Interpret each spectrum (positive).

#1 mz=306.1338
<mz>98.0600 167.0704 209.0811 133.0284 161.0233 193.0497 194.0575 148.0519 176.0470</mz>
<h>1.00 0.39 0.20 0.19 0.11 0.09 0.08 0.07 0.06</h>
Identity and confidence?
Likely formula C16H19NO5 ([M+H]+, ion C16H20NO5+). Retention 6.8 min.
Chance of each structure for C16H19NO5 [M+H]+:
  COc1cc(CCC(=O)N2CCC=CC2=O)cc(O)c1OC (in silico), p=16%
  none of these, p=84%
Fragment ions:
  m/z 98.0600 C5H8NO+
  m/z 133.0284 C8H5O2+
  m/z 161.0233 C9H5O3+
  m/z 167.0704 C9H11O3+
  m/z 193.0497 C10H9O4+
  m/z 209.0811 C11H13O4+

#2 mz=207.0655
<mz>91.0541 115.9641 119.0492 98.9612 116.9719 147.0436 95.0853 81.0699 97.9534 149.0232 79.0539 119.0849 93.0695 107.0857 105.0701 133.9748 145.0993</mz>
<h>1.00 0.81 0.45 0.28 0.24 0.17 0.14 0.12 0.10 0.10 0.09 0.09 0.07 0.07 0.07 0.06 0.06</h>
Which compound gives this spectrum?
Composition C11H11O4+; not identified further. Retention 6.6 min.
Chance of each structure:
  Sinapic acid, COc1cc(C=CC(=O)O)cc(OC)c1O as [M+H-H2O]+, p=30%
  3-(4-hydroxy-3,5-dimethoxyphenyl)prop-2-ynal, COc1cc(C#CC=O)cc(OC)c1O as [M+H]+, p=6%
  none of these, p=64%
Fragment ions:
  m/z 79.0539 C6H7+
  m/z 91.0541 C7H7+
  m/z 93.0695 C7H9+
  m/z 105.0701 C8H9+
  m/z 107.0857 C8H11+
  m/z 119.0492 C8H7O+
  m/z 119.0849 C9H11+
  m/z 147.0436 C9H7O2+
  m/z 149.0232 C8H5O3+

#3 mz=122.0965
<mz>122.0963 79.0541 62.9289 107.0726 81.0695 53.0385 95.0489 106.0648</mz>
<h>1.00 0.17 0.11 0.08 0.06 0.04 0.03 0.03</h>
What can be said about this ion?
Composition C8H12N+; not identified further. Retention 6.1 min.
Fragment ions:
  m/z 53.0385 C4H5+
  m/z 79.0541 C6H7+
  m/z 81.0695 C6H9+
  m/z 106.0648 C7H8N+
  m/z 107.0726 C7H9N+•
  m/z 122.0963 C8H12N+ precursor

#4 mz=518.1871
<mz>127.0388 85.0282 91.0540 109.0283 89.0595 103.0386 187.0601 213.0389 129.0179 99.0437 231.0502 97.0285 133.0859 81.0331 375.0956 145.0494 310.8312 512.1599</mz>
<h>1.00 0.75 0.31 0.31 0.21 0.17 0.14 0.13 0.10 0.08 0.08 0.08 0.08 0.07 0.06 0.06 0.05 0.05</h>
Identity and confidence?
Likely formula C22H28O13 ([M+NH4]+, ion C22H32NO13+). Retention 5.6 min.
Fragment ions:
  m/z 81.0331 C5H5O+
  m/z 85.0282 C4H5O2+
  m/z 89.0595 C4H9O2+
  m/z 91.0540 C7H7+
  m/z 97.0285 C5H5O2+
  m/z 99.0437 C5H7O2+
  m/z 103.0386 C4H7O3+
  m/z 109.0283 C6H5O2+
  m/z 127.0388 C6H7O3+
  m/z 129.0179 C5H5O4+
  m/z 133.0859 C6H13O3+
  m/z 145.0494 C6H9O4+
  m/z 187.0601 C8H11O5+
  m/z 213.0389 C9H9O6+
  m/z 231.0502 C9H11O7+

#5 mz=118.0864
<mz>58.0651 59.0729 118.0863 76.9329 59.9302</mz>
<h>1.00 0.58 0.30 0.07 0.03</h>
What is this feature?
Composition C5H12NO2+; not identified further. Retention 5.1 min.
Fragment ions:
  m/z 58.0651 C3H8N+
  m/z 118.0863 C5H12NO2+ precursor

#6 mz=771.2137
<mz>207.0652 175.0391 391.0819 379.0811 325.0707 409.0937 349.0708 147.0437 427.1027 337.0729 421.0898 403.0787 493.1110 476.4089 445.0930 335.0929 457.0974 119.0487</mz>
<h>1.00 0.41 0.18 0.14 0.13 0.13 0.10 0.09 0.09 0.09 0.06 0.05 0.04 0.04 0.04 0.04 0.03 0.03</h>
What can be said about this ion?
Composition C37H39O18+; not identified further. Retention 6.1 min.
Fragment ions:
  m/z 147.0437 C9H7O2+
  m/z 175.0391 C10H7O3+
  m/z 207.0652 C11H11O4+
  m/z 325.0707 C18H13O6+
  m/z 349.0708 C20H13O6+
  m/z 379.0811 C21H15O7+
  m/z 391.0819 C22H15O7+
  m/z 421.0898 C23H17O8+
  m/z 427.1027 C22H19O9+

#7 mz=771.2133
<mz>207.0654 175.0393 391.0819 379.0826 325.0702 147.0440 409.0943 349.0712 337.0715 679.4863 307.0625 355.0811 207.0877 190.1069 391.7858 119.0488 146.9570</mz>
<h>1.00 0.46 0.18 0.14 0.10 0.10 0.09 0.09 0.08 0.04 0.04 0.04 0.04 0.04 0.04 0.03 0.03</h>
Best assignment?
Composition C37H39O18+; not identified further. Likely class: Flavonoids. Retention 5.9 min.
Fragment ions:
  m/z 147.0440 C9H7O2+
  m/z 175.0393 C10H7O3+
  m/z 207.0654 C11H11O4+
  m/z 325.0702 C18H13O6+
  m/z 337.0715 C19H13O6+
  m/z 349.0712 C20H13O6+
  m/z 355.0811 C19H15O7+
  m/z 391.0819 C22H15O7+

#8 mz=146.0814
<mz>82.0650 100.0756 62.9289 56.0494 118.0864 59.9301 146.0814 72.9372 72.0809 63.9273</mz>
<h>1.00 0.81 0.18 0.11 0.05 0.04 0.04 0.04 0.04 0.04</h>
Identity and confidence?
Likely formula C6H11NO3 ([M+H]+, ion C6H12NO3+). Retention 5.2 min.
Chance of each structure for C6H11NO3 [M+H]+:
  CN1CC(O)CC1C(=O)O, p=37%
  O=C(O)C1CCC(O)CN1, p=7%
  (4-hydroxy-1-methylpyrrolidin-2-yl) formate, CN1CC(O)CC1OC=O, p=4%
  none of these, p=52%
Fragment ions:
  m/z 56.0494 C3H6N+
  m/z 82.0650 C5H8N+
  m/z 100.0756 C5H10NO+
  m/z 118.0864 C5H12NO2+
  m/z 146.0814 C6H12NO3+ precursor

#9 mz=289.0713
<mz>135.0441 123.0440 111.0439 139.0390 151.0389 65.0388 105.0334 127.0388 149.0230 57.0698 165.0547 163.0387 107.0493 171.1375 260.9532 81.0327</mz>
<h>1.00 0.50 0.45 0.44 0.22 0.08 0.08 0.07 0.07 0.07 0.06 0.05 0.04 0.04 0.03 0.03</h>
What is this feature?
Likely formula C15H12O6 ([M+H]+, ion C15H13O6+). Retention 5.2 min.
Chance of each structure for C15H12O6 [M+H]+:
  2-(3,4-dihydroxyphenyl)-2H-chromene-3,5,7-triol, OC1=Cc2c(O)cc(O)cc2OC1c1ccc(O)c(O)c1, p=12%
  Oc1ccc2c(c1)OC1c3c(O)cc(O)cc3OC2C1O, p=6%
  2-(2,6-dihydroxyphenyl)-5,7-dihydroxy-4H-chromen-3-one, O=C1Cc2c(O)cc(O)cc2OC1c1c(O)cccc1O, p=5%
  none of these, p=77%
Fragment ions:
  m/z 65.0388 C5H5+
  m/z 105.0334 C7H5O+
  m/z 107.0493 C7H7O+
  m/z 111.0439 C6H7O2+
  m/z 123.0440 C7H7O2+
  m/z 127.0388 C6H7O3+
  m/z 135.0441 C8H7O2+
  m/z 139.0390 C7H7O3+
  m/z 149.0230 C8H5O3+
  m/z 151.0389 C8H7O3+
  m/z 163.0387 C9H7O3+
  m/z 165.0547 C9H9O3+

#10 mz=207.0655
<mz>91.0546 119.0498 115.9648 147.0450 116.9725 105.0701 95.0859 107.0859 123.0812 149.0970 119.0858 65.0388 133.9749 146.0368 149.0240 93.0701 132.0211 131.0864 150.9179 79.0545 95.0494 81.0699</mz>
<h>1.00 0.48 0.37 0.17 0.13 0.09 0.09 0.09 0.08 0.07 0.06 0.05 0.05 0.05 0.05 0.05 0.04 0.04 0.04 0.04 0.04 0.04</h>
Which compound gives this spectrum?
Composition C11H11O4+; not identified further. May be an in-source fragment. Retention 5.6 min.
Fragment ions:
  m/z 65.0388 C5H5+
  m/z 79.0545 C6H7+
  m/z 91.0546 C7H7+
  m/z 93.0701 C7H9+
  m/z 95.0494 C6H7O+
  m/z 105.0701 C8H9+
  m/z 107.0859 C8H11+
  m/z 119.0498 C8H7O+
  m/z 119.0858 C9H11+
  m/z 123.0812 C8H11O+
  m/z 149.0240 C8H5O3+

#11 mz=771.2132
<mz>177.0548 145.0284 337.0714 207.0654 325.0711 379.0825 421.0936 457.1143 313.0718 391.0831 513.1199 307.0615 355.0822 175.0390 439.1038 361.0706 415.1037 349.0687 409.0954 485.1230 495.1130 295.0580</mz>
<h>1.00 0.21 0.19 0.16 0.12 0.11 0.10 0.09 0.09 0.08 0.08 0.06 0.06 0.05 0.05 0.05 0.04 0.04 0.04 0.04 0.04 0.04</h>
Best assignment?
Composition C37H39O18+; not identified further. Retention 5.3 min.
Fragment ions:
  m/z 145.0284 C9H5O2+
  m/z 175.0390 C10H7O3+
  m/z 177.0548 C10H9O3+
  m/z 207.0654 C11H11O4+
  m/z 325.0711 C18H13O6+
  m/z 337.0714 C19H13O6+
  m/z 355.0822 C19H15O7+
  m/z 361.0706 C21H13O6+
  m/z 379.0825 C21H15O7+
  m/z 415.1037 C21H19O9+
  m/z 439.1038 C23H19O9+
  m/z 457.1143 C23H21O10+

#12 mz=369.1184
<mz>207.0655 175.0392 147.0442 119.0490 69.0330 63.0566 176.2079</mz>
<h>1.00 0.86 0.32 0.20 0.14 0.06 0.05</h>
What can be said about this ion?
Composition C17H21O9+; not identified further. Retention 6.5 min.
Fragment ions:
  m/z 69.0330 C4H5O+
  m/z 119.0490 C8H7O+
  m/z 147.0442 C9H7O2+
  m/z 175.0392 C10H7O3+
  m/z 207.0655 C11H11O4+

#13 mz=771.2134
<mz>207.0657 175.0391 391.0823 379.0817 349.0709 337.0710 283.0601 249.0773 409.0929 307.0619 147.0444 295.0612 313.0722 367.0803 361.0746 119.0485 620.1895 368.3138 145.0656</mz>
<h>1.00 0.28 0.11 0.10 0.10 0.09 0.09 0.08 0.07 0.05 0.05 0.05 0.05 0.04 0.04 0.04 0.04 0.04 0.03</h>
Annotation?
Composition C37H39O18+; not identified further. Retention 5.3 min.
Fragment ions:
  m/z 147.0444 C9H7O2+
  m/z 175.0391 C10H7O3+
  m/z 207.0657 C11H11O4+
  m/z 283.0601 C16H11O5+
  m/z 337.0710 C19H13O6+
  m/z 349.0709 C20H13O6+
  m/z 367.0803 C20H15O7+
  m/z 379.0817 C21H15O7+
  m/z 391.0823 C22H15O7+
  m/z 409.0929 C22H17O8+

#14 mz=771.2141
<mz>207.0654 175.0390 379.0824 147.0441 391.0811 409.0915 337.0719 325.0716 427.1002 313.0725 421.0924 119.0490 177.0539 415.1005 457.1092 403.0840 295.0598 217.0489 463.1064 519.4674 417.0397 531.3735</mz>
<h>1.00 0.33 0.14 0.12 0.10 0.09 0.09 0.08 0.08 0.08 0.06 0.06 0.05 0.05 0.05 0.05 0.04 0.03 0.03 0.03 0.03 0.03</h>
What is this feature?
Composition C37H39O18+; not identified further. Likely class: Flavonoids. Retention 5.7 min.
Fragment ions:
  m/z 119.0490 C8H7O+
  m/z 147.0441 C9H7O2+
  m/z 175.0390 C10H7O3+
  m/z 177.0539 C10H9O3+
  m/z 207.0654 C11H11O4+
  m/z 325.0716 C18H13O6+
  m/z 379.0824 C21H15O7+
  m/z 391.0811 C22H15O7+
  m/z 409.0915 C22H17O8+
  m/z 415.1005 C21H19O9+
  m/z 421.0924 C23H17O8+

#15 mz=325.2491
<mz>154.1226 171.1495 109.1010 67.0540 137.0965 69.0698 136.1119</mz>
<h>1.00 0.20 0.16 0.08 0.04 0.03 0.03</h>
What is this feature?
Likely formula C18H32N2O3 ([M+H]+, ion C18H33N2O3+). Retention 6.0 min.
Fragment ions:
  m/z 67.0540 C5H7+
  m/z 109.1010 C8H13+
  m/z 137.0965 C9H13O+
  m/z 154.1226 C9H16NO+
  m/z 171.1495 C9H19N2O+

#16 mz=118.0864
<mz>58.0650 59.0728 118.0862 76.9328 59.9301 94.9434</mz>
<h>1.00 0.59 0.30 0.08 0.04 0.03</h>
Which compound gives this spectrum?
Composition C5H12NO2+; not identified further. Retention 5.3 min.
Fragment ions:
  m/z 58.0650 C3H8N+
  m/z 118.0862 C5H12NO2+ precursor

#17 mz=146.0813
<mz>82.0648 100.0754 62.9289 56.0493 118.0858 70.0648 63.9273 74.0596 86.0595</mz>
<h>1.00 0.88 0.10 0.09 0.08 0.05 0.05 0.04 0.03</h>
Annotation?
Likely formula C6H11NO3 ([M+H]+, ion C6H12NO3+). Retention 6.4 min.
Chance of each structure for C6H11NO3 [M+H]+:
  CN1CC(O)CC1C(=O)O, p=37%
  O=C(O)C1CCC(O)CN1, p=7%
  (4-hydroxy-1-methylpyrrolidin-2-yl) formate, CN1CC(O)CC1OC=O, p=4%
  none of these, p=52%
Fragment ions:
  m/z 56.0493 C3H6N+
  m/z 70.0648 C4H8N+
  m/z 82.0648 C5H8N+
  m/z 100.0754 C5H10NO+
  m/z 118.0858 C5H12NO2+

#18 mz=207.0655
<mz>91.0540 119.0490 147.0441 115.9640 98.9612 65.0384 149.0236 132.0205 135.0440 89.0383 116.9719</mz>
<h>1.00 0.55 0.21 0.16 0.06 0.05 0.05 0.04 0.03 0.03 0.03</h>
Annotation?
Composition C11H11O4+; not identified further. Likely class: Cinnamic acids and derivatives. Retention 6.8 min.
Fragment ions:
  m/z 65.0384 C5H5+
  m/z 91.0540 C7H7+
  m/z 119.0490 C8H7O+
  m/z 147.0441 C9H7O2+
  m/z 149.0236 C8H5O3+

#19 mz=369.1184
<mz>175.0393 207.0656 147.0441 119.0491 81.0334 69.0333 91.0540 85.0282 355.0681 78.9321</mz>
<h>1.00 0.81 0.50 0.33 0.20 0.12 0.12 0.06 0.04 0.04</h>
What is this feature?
Composition C17H21O9+; not identified further. Retention 5.4 min.
Fragment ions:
  m/z 69.0333 C4H5O+
  m/z 81.0334 C5H5O+
  m/z 85.0282 C4H5O2+
  m/z 91.0540 C7H7+
  m/z 119.0491 C8H7O+
  m/z 147.0441 C9H7O2+
  m/z 175.0393 C10H7O3+
  m/z 207.0656 C11H11O4+

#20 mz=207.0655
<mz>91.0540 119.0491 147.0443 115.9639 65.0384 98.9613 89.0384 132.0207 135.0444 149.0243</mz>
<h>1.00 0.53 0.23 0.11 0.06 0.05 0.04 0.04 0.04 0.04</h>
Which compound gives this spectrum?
Composition C11H11O4+; not identified further. Retention 5.4 min.
Fragment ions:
  m/z 65.0384 C5H5+
  m/z 89.0384 C7H5+
  m/z 91.0540 C7H7+
  m/z 119.0491 C8H7O+
  m/z 147.0443 C9H7O2+

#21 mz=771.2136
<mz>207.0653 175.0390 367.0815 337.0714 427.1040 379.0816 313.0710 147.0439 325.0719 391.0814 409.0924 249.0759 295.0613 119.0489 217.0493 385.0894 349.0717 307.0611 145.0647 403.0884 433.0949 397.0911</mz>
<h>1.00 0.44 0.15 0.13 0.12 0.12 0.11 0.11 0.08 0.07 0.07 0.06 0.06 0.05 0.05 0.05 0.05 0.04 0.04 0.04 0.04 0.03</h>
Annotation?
Composition C37H39O18+; not identified further. Retention 5.5 min.
Fragment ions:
  m/z 119.0489 C8H7O+
  m/z 145.0647 C10H9O+
  m/z 147.0439 C9H7O2+
  m/z 175.0390 C10H7O3+
  m/z 207.0653 C11H11O4+
  m/z 217.0493 C12H9O4+
  m/z 249.0759 C13H13O5+
  m/z 307.0611 C18H11O5+
  m/z 313.0710 C17H13O6+
  m/z 337.0714 C19H13O6+
  m/z 349.0717 C20H13O6+
  m/z 367.0815 C20H15O7+
  m/z 379.0816 C21H15O7+
  m/z 391.0814 C22H15O7+
  m/z 403.0884 C16H19O12+
  m/z 409.0924 C22H17O8+

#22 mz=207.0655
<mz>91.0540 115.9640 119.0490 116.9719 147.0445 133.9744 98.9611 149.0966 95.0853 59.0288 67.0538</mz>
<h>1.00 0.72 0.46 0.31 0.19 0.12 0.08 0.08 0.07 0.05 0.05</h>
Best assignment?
Composition C11H11O4+; not identified further. May be an in-source fragment. Retention 6.4 min.
Fragment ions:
  m/z 67.0538 C5H7+
  m/z 91.0540 C7H7+
  m/z 119.0490 C8H7O+
  m/z 147.0445 C9H7O2+

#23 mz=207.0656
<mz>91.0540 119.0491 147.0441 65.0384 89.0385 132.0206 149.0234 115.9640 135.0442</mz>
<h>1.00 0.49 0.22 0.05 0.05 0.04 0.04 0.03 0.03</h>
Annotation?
Composition C11H11O4+; not identified further. Retention 6.8 min.
Fragment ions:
  m/z 65.0384 C5H5+
  m/z 89.0385 C7H5+
  m/z 91.0540 C7H7+
  m/z 119.0491 C8H7O+
  m/z 147.0441 C9H7O2+

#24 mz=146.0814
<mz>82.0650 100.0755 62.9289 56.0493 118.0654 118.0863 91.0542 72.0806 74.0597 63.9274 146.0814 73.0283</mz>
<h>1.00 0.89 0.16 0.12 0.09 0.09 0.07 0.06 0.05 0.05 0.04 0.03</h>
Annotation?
Likely formula C6H11NO3 ([M+H]+, ion C6H12NO3+). Retention 5.3 min.
Chance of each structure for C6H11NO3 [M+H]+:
  CN1CC(O)CC1C(=O)O, p=37%
  O=C(O)C1CCC(O)CN1, p=7%
  (4-hydroxy-1-methylpyrrolidin-2-yl) formate, CN1CC(O)CC1OC=O, p=4%
  none of these, p=52%
Fragment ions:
  m/z 56.0493 C3H6N+
  m/z 72.0806 C4H10N+
  m/z 74.0597 C3H8NO+
  m/z 82.0650 C5H8N+
  m/z 100.0755 C5H10NO+
  m/z 118.0863 C5H12NO2+
  m/z 146.0814 C6H12NO3+ precursor

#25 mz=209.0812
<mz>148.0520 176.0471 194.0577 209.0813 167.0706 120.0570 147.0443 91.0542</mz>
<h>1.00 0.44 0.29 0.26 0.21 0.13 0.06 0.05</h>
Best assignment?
Composition C11H13O4+; not identified further. Retention 6.8 min.
Fragment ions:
  m/z 91.0542 C7H7+
  m/z 120.0570 C8H8O+•
  m/z 147.0443 C9H7O2+
  m/z 148.0520 C9H8O2+•
  m/z 167.0706 C9H11O3+
  m/z 176.0471 C10H8O3+•
  m/z 194.0577 C10H10O4+•
  m/z 209.0813 C11H13O4+ precursor

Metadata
Source: Piper
Instrument: Orbitrap ID-X
Preparation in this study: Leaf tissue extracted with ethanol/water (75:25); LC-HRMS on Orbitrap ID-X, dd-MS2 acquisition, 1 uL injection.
Extract: ethanol/water 75:25
Method: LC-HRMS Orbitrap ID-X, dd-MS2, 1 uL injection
Material: leaf
Study: Piper Plants LC-HRMS Screening
